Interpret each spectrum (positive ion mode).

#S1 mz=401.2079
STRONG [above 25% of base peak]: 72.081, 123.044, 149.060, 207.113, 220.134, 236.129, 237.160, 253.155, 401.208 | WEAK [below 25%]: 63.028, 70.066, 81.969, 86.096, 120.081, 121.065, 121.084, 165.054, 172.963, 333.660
C22H29N2O5+; most likely C22H28N2O5 as [M+H]+. No structure assigned. (p = 0.96). Elutes at 188 s.
Candidates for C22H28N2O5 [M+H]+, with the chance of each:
  O=C(CCc1ccc(O)cc1)NCCCCNC(=O)CCc1ccc(O)c(O)c1 (in silico) 0.21
  none of these 0.79
Peaks:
  70.066: C4H8N+
  72.081: C4H10N+
  86.096: C5H12N+
  120.081: C8H10N+
  121.065: C8H9O+
  123.044: C7H7O2+
  149.060: C9H9O2+
  165.054: C9H9O3+
  207.113: C11H15N2O2+ (C11H14O3 lost)
  220.134: C13H18NO2+ (C9H11NO3 lost)
  236.129: C13H18NO3+ (C9H11NO2 lost)
  237.160: C13H21N2O2+ (C9H8O3 lost)
  253.155: C13H21N2O3+ (C9H8O2 lost)
  401.208: precursor

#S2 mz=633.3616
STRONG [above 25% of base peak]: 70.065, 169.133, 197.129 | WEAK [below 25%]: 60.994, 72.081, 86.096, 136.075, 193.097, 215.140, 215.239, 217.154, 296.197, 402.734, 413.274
C31H49N6O8+; most likely C31H48N6O8 as [M+H]+. No structure assigned. Likely class: Polypeptides. (p = 0.93). Elutes at 186 s.
Candidates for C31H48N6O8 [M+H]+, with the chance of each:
  CC(C)C(NC(=O)C(NC(=O)C(NC(=O)C1CCCN1C(=O)C(Cc1ccc(O)cc1)NC(=O)CN)C(C)C)C(C)C)C(=O)O (in silico) 0.22
  none of these 0.78
Peaks:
  70.065: C4H8N+
  72.081: C4H10N+
  86.096: C5H12N+
  136.075: C8H10NO+
  169.133: C9H17N2O+
  193.097: C10H13N2O2+
  197.129: C10H17N2O2+
  217.154: C10H21N2O3+
  296.197: C15H26N3O3+

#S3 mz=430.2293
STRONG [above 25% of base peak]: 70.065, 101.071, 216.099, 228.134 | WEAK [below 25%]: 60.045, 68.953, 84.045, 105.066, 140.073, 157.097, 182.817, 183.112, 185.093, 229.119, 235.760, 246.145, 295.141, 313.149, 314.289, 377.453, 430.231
C18H32N5O7+; most likely C18H31N5O7 as [M+H]+. No structure assigned. (p = 0.99). Elutes at 189 s.
Candidates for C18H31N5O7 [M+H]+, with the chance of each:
  CC(C)C(NC(=O)C(CCC(N)=O)NC(=O)C(CO)NC(=O)C1CCCN1)C(=O)O (in silico) 0.21
  none of these 0.79
Peaks:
  60.045: C2H6NO+
  70.065: C4H8N+
  84.045: C4H6NO+
  101.071: C4H9N2O+
  105.066: C3H9N2O2+
  157.097: C7H13N2O2+
  183.112: C9H15N2O2+
  228.134: C10H18N3O3+
  229.119: C10H17N2O4+
  246.145: C10H20N3O4+ (C8H12N2O3 lost)
  295.141: C13H19N4O4+ (C5H13NO3 lost)
  430.231: precursor

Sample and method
Species: Mus musculus
Acquired on: Q Exactive
Preparation in this study: Fecal pellets extracted in 50% methanol with bead homogenization, dried and resuspended in 50% methanol with sulfadimethoxine. Injected 5 uL on a C18 Kinetex column, water/acetonitrile with formic acid, Q Exactive positive mode DDA.
Method: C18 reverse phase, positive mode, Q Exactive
Latitude and longitude as deposited: 40.10 N, 107.25 W
Setting: chronic disruption of rhythms
Material: feces
Treatment: vehicle (borate-buffered saline)
Strain: C57BL/6N
Social defeat: SD
Time: day 62
Project: ONR Primary - Stool
